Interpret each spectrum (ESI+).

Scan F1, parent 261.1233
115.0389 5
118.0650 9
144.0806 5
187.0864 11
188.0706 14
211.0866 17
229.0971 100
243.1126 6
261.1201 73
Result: Unknown. RT 3.0 min.

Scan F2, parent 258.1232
94.0651 2 C6H8N+
130.0651 2 C9H8N+
191.1180 2 C11H15N2O+ (loss of C3HNO)
201.1023 13 C12H13N2O+ (loss of C2H3NO)
213.1021 43 C13H13N2O+ (loss of CH3NO)
240.1018 2
241.0979 4 C14H13N2O2+ (loss of NH3)
241.1346 2
258.1236 100 precursor
Result: Ion formula C14H16N3O2+; adduct and structure open. Confidence 0.99. RT 3.1 min.

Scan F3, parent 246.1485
86.0965 14 C5H12N+
147.0553 8
159.0805 13 C11H11O+ (loss of C4H9NO)
161.0959 10 C11H13O+ (loss of C4H7NO)
163.1120 7 C11H15O+ (loss of C4H5NO)
187.0751 8 C12H11O2+ (loss of C3H9N)
200.1069 8 C13H14NO+ (loss of C2H6O)
204.1007 8
228.1374 6 C15H18NO+ (loss of H2O)
246.1499 100 precursor
Result: Ion formula C15H20NO2+; adduct and structure open. Confidence 0.98. RT 3.1 min.

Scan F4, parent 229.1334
82.0652 6 C5H8N+
88.1121 5
99.0916 10 C5H11N2+
105.0699 7 C8H9+
131.0491 18 C9H7O+ (loss of C5H10N2)
147.1169 8 C11H15+ (loss of C3H2N2O)
151.0390 8
151.0865 19 C8H11N2O+ (loss of C6H6)
170.0960 5 C12H12N+ (loss of C2H5NO)
229.1331 100 precursor
Result: C14H17N2O+; most likely C14H16N2O as [M+H]+. No structure assigned. Confidence 0.78. RT 3.2 min.

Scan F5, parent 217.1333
80.9480 9
91.0542 5 C7H7+
94.0651 6 C6H8N+
150.0914 6 C9H12NO+ (loss of C4H5N)
158.0961 7 C11H12N+ (loss of C2H5NO)
172.1118 10 C12H14N+ (loss of CH3NO)
175.0862 6 C10H11N2O+ (loss of C3H6)
189.1389 7 C12H17N2+ (loss of CO)
200.1066 12 C13H14NO+ (loss of NH3)
217.1338 100 precursor
Result: Ion formula C13H17N2O+; adduct and structure open. Confidence 0.97. RT 3.2 min.

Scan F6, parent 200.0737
91.0542 41 C7H7+
95.0491 4 C6H7O+
109.0647 50 C7H9O+ (loss of C2H5NOS)
119.0603 19
124.0518 6
155.0160 100 C7H7O2S+ (loss of C2H7N)
200.0737 7 precursor
Result: Ion formula C9H14NO2S+; adduct and structure open. Likely class: Benzene and substituted derivatives. Confidence 1.00. RT 3.2 min.

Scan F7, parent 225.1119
109.1012 19 C8H13+
132.0442 5
137.0961 17 C9H13O+ (loss of C3H4O3)
165.0910 100 C10H13O2+ (loss of C2H4O2)
Result: Ion formula C12H17O4+; adduct and structure open. Confidence 1.00. RT 3.2 min.

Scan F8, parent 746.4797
86.0964 53 C5H12N+
157.1334 43 C8H17N2O+
185.1283 100 C9H17N2O2+
199.1802 16 C11H23N2O+
213.1596 24 C11H21N2O2+
227.1750 16 C12H23N2O2+
239.1753 22 C13H23N2O2+
284.1964 97 C14H26N3O3+
298.2112 18
397.2807 60
Result: C38H64N7O8+; most likely C38H63N7O8 as [M+H]+. No structure assigned. Likely class: Polypeptides. Confidence 0.99. RT 3.3 min.

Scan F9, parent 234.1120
86.0964 100 C5H12N+
87.0439 5 C4H7O2+
107.0490 43 C7H7O+
115.0388 32 C5H7O3+
120.0806 10 C8H10N+
202.0859 20 C12H12NO2+ (loss of CH4O)
Result: Ion formula C13H16NO3+; adduct and structure open. Confidence 0.99. RT 3.4 min.
Chance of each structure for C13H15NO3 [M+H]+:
  methyl 4-(2,3-dihydroindol-1-yl)-4-oxobutanoate, COC(=O)CCC(=O)N1CCc2ccccc21 18%
  COC(=O)CCC(=O)NC=Cc1ccccc1 (in silico) 6%
  not listed 76%

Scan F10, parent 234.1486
86.0964 100 C5H12N+
107.0491 45 C7H7O+
115.0389 21
120.0808 5 C8H10N+
147.0437 6 C9H7O2+ (loss of C5H13N)
174.0908 4 C11H12NO+ (loss of C3H8O)
192.1017 6 C11H14NO2+ (loss of C3H6)
202.0854 10
216.1383 5 C14H18NO+ (loss of H2O)
234.1455 43
Result: Ion formula C14H20NO2+; adduct and structure open. Confidence 1.00. RT 3.4 min.

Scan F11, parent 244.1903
81.0700 7 C6H9+
83.0855 6 C6H11+
95.0854 5 C7H11+
107.0855 5 C8H11+
121.1010 5 C9H13+
163.1480 12 C12H19+ (loss of CH7NO3)
180.1745 26 C12H22N+ (loss of CH2O2 + H2O)
198.1851 6 C12H24NO+ (loss of CH2O2)
208.1694 6 C13H22NO+ (loss of 2 H2O)
226.1801 100 C13H24NO2+ (loss of H2O)
Result: C13H26NO3+; most likely C13H25NO3 as [M+H]+. No structure assigned. Likely class: Fatty Acyls. Confidence 0.99. RT 3.4 min.
Chance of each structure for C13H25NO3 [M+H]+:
  13-amino-13-oxotridecanoic acid, NC(=O)CCCCCCCCCCCC(=O)O (in silico) 21%
  not listed 79%

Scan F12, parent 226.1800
81.0699 18 C6H9+
83.0856 17 C6H11+
93.0699 10 C7H9+
95.0854 16 C7H11+
97.1012 13 C7H13+
107.0855 16 C8H11+
121.1011 14 C9H13+
163.1481 26 C12H19+ (loss of CH5NO2)
180.1745 65 C12H22N+ (loss of CH2O2)
226.1799 100 precursor
Result: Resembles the [M+H-H2O]+ spectrum of Brassylic acid (O=C(O)CCCCCCCCCCCC(=O)O, m/z 227.1642); the precursor differs by +HN -O. That gives C13H24NO2+. The scaffold is a hypothesis. May be an in-source fragment of F11. RT 3.4 min.

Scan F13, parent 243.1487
84.0808 2 C5H10N+
91.0541 13 C7H7+
94.0287 38 C5H4NO+
94.0650 2 C6H8N+
105.0698 6 C8H9+
137.0707 3 C7H9N2O+
150.0912 8 C9H12NO+ (loss of C6H7N)
152.0942 4
198.1275 2 C14H16N+ (loss of CH3NO)
243.1489 100 precursor
Result: Ion formula C15H19N2O+; adduct and structure open. Confidence 0.99. RT 3.5 min.

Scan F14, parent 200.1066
91.0542 41 C7H7+
105.0698 100 C8H9+ (loss of C5H5NO)
109.0647 4 C7H9O+ (loss of C6H5N)
133.0646 9 C9H9O+ (loss of C4H5N)
155.0161 8
200.1065 50 precursor
Result: Ion formula C13H14NO+; adduct and structure open. Confidence 1.00. RT 3.5 min.

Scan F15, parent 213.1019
81.0699 2 C6H9+
82.9449 2
84.0444 3 C4H6NO+
88.0758 4
93.0696 2 C7H9+
96.0443 28 C5H6NO+
130.0651 11 C9H8N+ (loss of C4H5NO)
135.0551 2 C7H7N2O+ (loss of C6H6)
149.1321 2
213.1018 100 precursor
Result: Ion formula C13H13N2O+; adduct and structure open. Confidence 0.99. RT 3.5 min.

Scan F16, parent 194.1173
107.0491 3 C7H7O+ (loss of C4H9NO)
109.0648 12 C7H9O+ (loss of C4H7NO)
135.0440 47 C8H7O2+ (loss of C3H9N)
194.1174 100 precursor
Result: Ion formula C11H16NO2+; adduct and structure open. Confidence 0.99. RT 3.7 min.

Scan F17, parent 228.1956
81.0700 38 C6H9+
83.0856 37 C6H11+
95.0855 100 C7H11+
97.1011 28 C7H13+
109.1011 63 C8H13+
119.0855 19 C9H11+
133.1011 22 C10H13+ (loss of C3H13NO2)
175.1481 77 C13H19+ (loss of 2 H2O + NH3)
193.1586 32 C13H21O+ (loss of H2O + NH3)
228.1958 14 precursor
Result: Ion formula C13H26NO2+; adduct and structure open. Likely class: Fatty Acyls. Confidence 1.00. RT 3.8 min.

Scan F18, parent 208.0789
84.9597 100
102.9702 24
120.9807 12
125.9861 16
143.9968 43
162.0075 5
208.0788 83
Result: No confident match or formula. RT 3.8 min.

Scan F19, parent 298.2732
81.0699 7 C6H9+
83.0856 12 C6H11+
95.0854 11 C7H11+
97.1011 11 C7H13+
109.1012 8 C8H13+
142.1589 31 C9H20N+
154.1226 14 C9H16NO+
172.1332 22 C9H18NO2+
280.2631 30 C18H34NO+ (loss of H2O)
298.2733 100 precursor
Result: Ion formula C18H36NO2+; adduct and structure open. Confidence 0.99. RT 3.8 min.

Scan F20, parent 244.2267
107.9669 5
184.2060 100 C12H26N+ (loss of C2H4O2)
244.2264 22 precursor
Result: C14H30NO2+; most likely C14H29NO2 as [M+H]+. No structure assigned. Confidence 0.97. RT 3.9 min.

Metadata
Species: Homo sapiens
MS platform: Q Exactive
Study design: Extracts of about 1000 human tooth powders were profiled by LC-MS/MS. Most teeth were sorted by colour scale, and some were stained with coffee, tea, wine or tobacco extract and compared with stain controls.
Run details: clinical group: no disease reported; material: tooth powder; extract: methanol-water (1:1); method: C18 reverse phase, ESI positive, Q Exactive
Data set: phase2 1000 teeth
